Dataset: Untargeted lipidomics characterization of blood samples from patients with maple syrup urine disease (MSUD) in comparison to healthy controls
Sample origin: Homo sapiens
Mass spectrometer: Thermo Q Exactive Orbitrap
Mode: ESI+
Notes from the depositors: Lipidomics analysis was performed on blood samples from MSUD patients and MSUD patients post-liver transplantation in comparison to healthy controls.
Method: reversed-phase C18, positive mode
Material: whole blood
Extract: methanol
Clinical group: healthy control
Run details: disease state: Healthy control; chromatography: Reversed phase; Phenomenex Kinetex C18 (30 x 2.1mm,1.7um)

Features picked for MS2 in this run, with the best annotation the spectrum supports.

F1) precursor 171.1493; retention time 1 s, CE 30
72.0452=323 <C3H6NO+ (C6H13N lost)>|83.0863=146 <C6H11+ (C3H8N2O lost)>|89.0716=647 <C3H9N2O+ (C6H10 lost)>|171.1492=999 <precursor>
Result: Likely formula C9H18N2O ([M+H]+, ion C9H19N2O+).
Chance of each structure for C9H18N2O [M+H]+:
- 3-Cyclohexyl-1,1-dimethylurea, CN(C)C(=O)NC1CCCCC1, p=0.28
- not listed, p=0.72

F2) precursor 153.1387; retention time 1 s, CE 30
93.0705=16 <C7H9+ (C2H8N2 lost)>|111.0809=18|124.0995=43|153.1386=999 <precursor>
Result: Composition C9H17N2+; not identified further.

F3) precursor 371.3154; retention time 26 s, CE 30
57.0709=220 <C4H9+ (*CCCC)>|71.0864=292 <C5H11+>|101.0601=380 <C5H9O2+>|111.0445=478 <C6H7O2+>|119.0107=47|120.9662=50
129.0548=999 <C6H9O3+>|147.0650=473|159.0281=77|236.8154=41
Result: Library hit: Di(2-ethylhexyl) adipate; C22H42O4; [M+H]+; CCCCC(CC)COC(=O)CCCCC(=O)OCC(CC)CCCC.

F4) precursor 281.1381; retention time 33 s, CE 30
99.1220=477|107.0857=867 <C8H11+>|115.9982=541|135.0804=999 <C9H11O+>|137.0948=517
Result: Composition C15H21O5+; not identified further.

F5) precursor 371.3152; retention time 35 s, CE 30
55.0553=59 <C4H7+>|57.0708=215 <C4H9+ (*CCCC)>|71.0864=242 <C5H11+>|73.9429=28|83.0498=59 <C5H7O+>|101.0602=397 <C5H9O2+>
111.0445=510 <C6H7O2+>|120.9659=45|129.0547=999 <C6H9O3+>|147.0650=397
Result: Putatively Di(2-ethylhexyl) adipate (C22H42O4, [M+H]+): CCCCC(CC)COC(=O)CCCCC(=O)OCC(CC)CCCC

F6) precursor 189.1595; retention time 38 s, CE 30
60.0817=514 <C3H10N+>|84.0813=605 <C5H10N+>|96.9155=158|129.1660=127|130.0865=999 <C6H12NO2+ (C3H9N lost)>|189.1597=738 <precursor>
Result: Composition C9H21N2O2+; not identified further.

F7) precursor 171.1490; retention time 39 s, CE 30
72.0452=427 <C3H6NO+ (C6H13N lost)>|83.0861=98 <C6H11+ (C3H8N2O lost)>|84.0447=41 <C4H6NO+ (C5H13N lost)>|89.0716=721 <C3H9N2O+ (C6H10 lost)>|111.0810=27|130.0500=30
171.1490=999 <precursor>
Result: Likely formula C9H18N2O ([M+H]+, ion C9H19N2O+).
Chance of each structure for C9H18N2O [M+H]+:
- 3-Cyclohexyl-1,1-dimethylurea, CN(C)C(=O)NC1CCCCC1, p=0.28
- not listed, p=0.72

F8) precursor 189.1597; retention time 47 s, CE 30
60.0818=406 <C3H10N+>|62.0285=154|84.0815=810 <C5H10N+>|130.0864=999 <C6H12NO2+ (C3H9N lost)>|163.9107=160|189.1598=720 <precursor>
Result: Composition C9H21N2O2+; not identified further.

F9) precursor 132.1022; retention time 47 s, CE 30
69.0708=39|72.0816=44 <C4H10N+ (C2H4O2 lost)>|86.0973=999 <C5H12N+ (CH2O2 lost)>|90.0557=63 <C3H8NO2+ (C3H6 lost)>|90.0920=53 <C4H12NO+ (C2H2O lost)>|118.1440=22
129.0022=19|132.1024=24 <precursor>
Result: Likely formula C6H13NO2 ([M+H]+, ion C6H14NO2+). Likely class: Carboxylic acids and derivatives.
Chance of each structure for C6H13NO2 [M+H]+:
- Leucine, CC(C)CC(N)C(=O)O, p=0.27
- Isoleucine, CCC(C)C(N)C(=O)O, p=0.15
- not listed, p=0.58

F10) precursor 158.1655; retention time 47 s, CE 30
58.0662=80 <C3H8N+>|70.0663=490 <C4H8N+ (C4H12N2 lost)>|72.0818=873 <C4H10N+ (C4H10N2 lost)>|84.0817=551 <C5H10N+ (C3H10N2 lost)>|89.1082=999 <C4H13N2+ (C4H7N lost)>|98.0971=252 <C6H12N+ (C2H8N2 lost)>
115.1236=214 <C6H15N2+ (C2H5N lost)>|126.0652=88|135.9796=90|158.1653=171 <precursor>
Result: Likely formula C8H19N3 ([M+H]+, ion C8H20N3+). Likely class: Organonitrogen compounds.
Chance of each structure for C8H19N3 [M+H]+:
- NCC=CCNCCCCN (in silico), p=0.15
- CNCCCNCC=CCN (in silico), p=0.03
- not listed, p=0.82

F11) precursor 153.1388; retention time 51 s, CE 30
69.0702=13 <C5H9+ (C4H8N2 lost)>|124.0996=27|139.0736=11|153.1388=999 <precursor>
Result: Composition C9H17N2+; not identified further.

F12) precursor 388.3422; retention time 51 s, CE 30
71.0865=183 <C5H11+>|111.0445=521 <C6H7O2+>|129.0550=999 <C6H9O3+>|147.0657=381 <C6H11O4+>
Result: C22H42O4, seen as [M+NH4]+; assigned to Di(2-ethylhexyl) adipate, CCCCC(CC)COC(=O)CCCCC(=O)OCC(CC)CCCC.
Chance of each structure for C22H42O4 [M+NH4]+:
- Di(2-ethylhexyl) adipate, CCCCC(CC)COC(=O)CCCCC(=O)OCC(CC)CCCC, p=0.92
- not listed, p=0.08

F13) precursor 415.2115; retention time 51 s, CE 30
62.0616=84|68.0314=83|119.0860=999 <C9H11+>|192.8412=92|276.2129=100
Result: Composition C24H31O6+; not identified further.
Chance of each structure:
- Schizandrin, COc1cc2c(c(OC)c1OC)-c1c(cc(OC)c(OC)c1OC)CC(C)(O)C(C)C2 as [M+H-H2O]+, p=0.30
- Dimethyldibenzylidene sorbitol, Cc1ccc(C2OC3COC(c4ccc(C)c(C)c4)OC3C(C(O)CO)O2)cc1C as [M+H]+, p=0.12
- CCc1ccc(C2OC3COC(c4ccc(CC)cc4)OC3C(C(O)CO)O2)cc1 as [M+H]+, p=0.04
- not listed, p=0.54

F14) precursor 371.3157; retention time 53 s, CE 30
57.0710=145 <C4H9+ (*CCCC)>|71.0865=222 <C5H11+>|83.0500=56 <C5H7O+>|101.0603=316 <C5H9O2+>|106.1342=32|111.0446=390 <C6H7O2+>
129.0550=999 <C6H9O3+>|147.0655=396 <C6H11O4+>|214.2258=33|248.0278=32
Result: Neutral formula C22H42O4 ([M+H]+); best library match Di(2-ethylhexyl) adipate, SMILES CCCCC(CC)COC(=O)CCCCC(=O)OCC(CC)CCCC.

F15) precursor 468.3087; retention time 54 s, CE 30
51.9223=48|129.9001=54|184.0736=999 <C5H15NO4P+>|235.0776=64
Result: Composition C22H47NO7P+; not identified further. Likely class: Glycerophospholipids.

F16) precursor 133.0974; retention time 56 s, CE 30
70.0661=999 <C4H8N+ (CH5NO2 lost)>|72.0816=100 <C4H10N+ (CH3NO2 lost)>|73.0658=72 <C4H9O+ (CH4N2O lost)>|87.1005=111|116.0710=588 <C5H10NO2+ (NH3 lost)>
Result: Likely formula C5H12N2O2 ([M+H]+, ion C5H13N2O2+). Likely class: Carboxylic acids and derivatives.
Chance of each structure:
- Ornithine, NCCCC(N)C(=O)O as [M+H]+, p=0.30
- Proline, O=C(O)C1CCCN1 as [M+NH4]+, p=0.09
- 2-(1-aminoethylamino)propanoic acid, CC(N)NC(C)C(=O)O as [M+H]+, p=0.04
- not listed, p=0.57

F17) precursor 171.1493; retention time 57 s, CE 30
50.9067=17|55.0551=33 <C4H7+>|63.9031=22|67.0709=21|72.0454=370 <C3H6NO+ (C6H13N lost)>|83.0863=99 <C6H11+ (C3H8N2O lost)>
89.0717=613 <C3H9N2O+ (C6H10 lost)>|171.1493=999 <precursor>
Result: Likely formula C9H18N2O ([M+H]+, ion C9H19N2O+).
Chance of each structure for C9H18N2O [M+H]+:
- 3-Cyclohexyl-1,1-dimethylurea, CN(C)C(=O)NC1CCCCC1, p=0.28
- not listed, p=0.72

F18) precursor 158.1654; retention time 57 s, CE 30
70.0660=463 <C4H8N+ (C4H12N2 lost)>|72.0818=999 <C4H10N+ (C4H10N2 lost)>|84.0815=505 <C5H10N+ (C3H10N2 lost)>|86.0976=142 <C5H12N+ (C3H8N2 lost)>|89.1079=922 <C4H13N2+ (C4H7N lost)>
Result: Likely formula C8H19N3 ([M+H]+, ion C8H20N3+). Likely class: Organonitrogen compounds.
Chance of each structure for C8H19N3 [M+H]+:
- NCC=CCNCCCCN (in silico), p=0.15
- CNCCCNCC=CCN (in silico), p=0.03
- not listed, p=0.82

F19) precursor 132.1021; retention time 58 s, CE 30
69.0709=31|72.0817=48 <C4H10N+ (C2H4O2 lost)>|72.9525=15|86.0973=999 <C5H12N+ (CH2O2 lost)>|90.0556=42 <C3H8NO2+ (C3H6 lost)>|90.0920=72 <C4H12NO+ (C2H2O lost)>
132.1021=59 <precursor>
Result: Likely formula C6H13NO2 ([M+H]+, ion C6H14NO2+).
Chance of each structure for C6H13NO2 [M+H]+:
- Leucine, CC(C)CC(N)C(=O)O, p=0.27
- Isoleucine, CCC(C)C(N)C(=O)O, p=0.15
- not listed, p=0.58

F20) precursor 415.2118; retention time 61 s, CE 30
72.0108=145|83.0039=163|86.9540=167|119.0859=999 <C9H11+>
Result: Composition C24H31O6+; not identified further.
Chance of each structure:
- Schizandrin, COc1cc2c(c(OC)c1OC)-c1c(cc(OC)c(OC)c1OC)CC(C)(O)C(C)C2 as [M+H-H2O]+, p=0.30
- Dimethyldibenzylidene sorbitol, Cc1ccc(C2OC3COC(c4ccc(C)c(C)c4)OC3C(C(O)CO)O2)cc1C as [M+H]+, p=0.15
- CCc1ccc(C2OC3COC(c4ccc(CC)cc4)OC3C(C(O)CO)O2)cc1 as [M+H]+, p=0.06
- not listed, p=0.49

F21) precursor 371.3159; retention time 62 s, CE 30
53.9728=30|57.0709=212 <C4H9+ (*CCCC)>|71.0865=225 <C5H11+>|83.0498=50 <C5H7O+>|101.0604=419 <C5H9O2+>|111.0446=532 <C6H7O2+>
129.0549=999 <C6H9O3+>|147.0654=452 <C6H11O4+>|150.1095=32|220.1045=36
Result: [M+H]+, C22H42O4, CCCCC(CC)COC(=O)CCCCC(=O)OCC(CC)CCCC, Di(2-ethylhexyl) adipate [level 2]

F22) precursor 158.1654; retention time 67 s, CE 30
70.0661=655 <C4H8N+ (C4H12N2 lost)>|72.0818=949 <C4H10N+ (C4H10N2 lost)>|84.0817=779 <C5H10N+ (C3H10N2 lost)>|89.1083=999 <C4H13N2+ (C4H7N lost)>|98.0968=243 <C6H12N+ (C2H8N2 lost)>
Result: Likely formula C8H19N3 ([M+H]+, ion C8H20N3+). Likely class: Organonitrogen compounds.
Chance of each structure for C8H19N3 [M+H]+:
- NCC=CCNCCCCN (in silico), p=0.15
- CNCCCNCC=CCN (in silico), p=0.03
- not listed, p=0.82

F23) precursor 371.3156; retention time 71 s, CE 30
55.0553=29 <C4H7+>|57.0710=213 <C4H9+ (*CCCC)>|71.0864=288 <C5H11+>|83.0497=49 <C5H7O+>|101.0603=475 <C5H9O2+>|111.0447=529 <C6H7O2+>
123.0678=33|129.0550=999 <C6H9O3+>|147.0654=531 <C6H11O4+>|329.9722=37
Result: Level 2: Di(2-ethylhexyl) adipate | C22H42O4 | [M+H]+ | C(CCC)C(CC)COC(=O)CCCCC(=O)OCC(CC)CCCC

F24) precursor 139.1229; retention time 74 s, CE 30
83.0613=29 <C4H7N2+ (C4H8 lost)>|97.0654=6|109.0768=17 <C6H9N2+ (C2H6 lost)>|110.0845=57|124.1000=6|139.1231=999 <precursor>
Result: Likely formula C8H14N2 ([M+H]+, ion C8H15N2+).

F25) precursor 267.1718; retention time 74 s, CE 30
54.8926=46|98.9849=999 <H4O4P+>|140.9944=89|164.1662=60|168.9896=124
Result: Composition C12H28O4P+; not identified further.
Chance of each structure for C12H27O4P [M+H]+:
- Tributyl phosphate, CCCCOP(=O)(OCCCC)OCCCC, p=0.27
- Triisobutyl phosphate, CC(C)COP(=O)(OCC(C)C)OCC(C)C, p=0.05
- not listed, p=0.68

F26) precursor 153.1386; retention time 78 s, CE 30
83.0610=12 <C4H7N2+ (C5H10 lost)>|86.0418=8|97.0765=15 <C5H9N2+ (C4H8 lost)>|105.0309=9|111.0810=14|124.0999=39
153.1388=999 <precursor>
Result: Composition C9H17N2+; not identified further.

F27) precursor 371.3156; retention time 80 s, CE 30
57.0709=187 <C4H9+ (*CCCC)>|71.0866=291 <C5H11+>|83.0500=61 <C5H7O+>|101.0604=423 <C5H9O2+>|105.8881=33|111.0447=481 <C6H7O2+>
129.0549=999 <C6H9O3+>|147.0655=444 <C6H11O4+>|268.2635=66|277.0057=34
Result: Putatively Di(2-ethylhexyl) adipate (C22H42O4, [M+H]+): CCCCC(CC)COC(=O)CCCCC(=O)OCC(CC)CCCC

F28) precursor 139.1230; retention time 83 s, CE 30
73.9217=5|83.0613=37 <C4H7N2+ (C4H8 lost)>|109.0769=16 <C6H9N2+ (C2H6 lost)>|110.0846=58|119.0363=5|124.0999=7
132.0788=6|139.1231=999 <precursor>
Result: Likely formula C8H14N2 ([M+H]+, ion C8H15N2+).

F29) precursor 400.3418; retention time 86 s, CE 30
60.0817=86 <C3H10N+>|80.0361=63|85.0292=999 <C4H5O2+>|88.0646=70|124.9105=74|167.9562=90
400.3456=380 <precursor>
Result: Composition C23H46NO4+; not identified further.

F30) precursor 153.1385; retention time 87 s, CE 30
83.0610=7 <C4H7N2+ (C5H10 lost)>|93.0709=10 <C7H9+ (C2H8N2 lost)>|95.1106=7|97.0770=8 <C5H9N2+ (C4H8 lost)>|109.0767=11 <C6H9N2+ (C3H8 lost)>|110.0844=14
111.0809=10|124.0998=25|153.1388=999 <precursor>
Result: Composition C9H17N2+; not identified further.
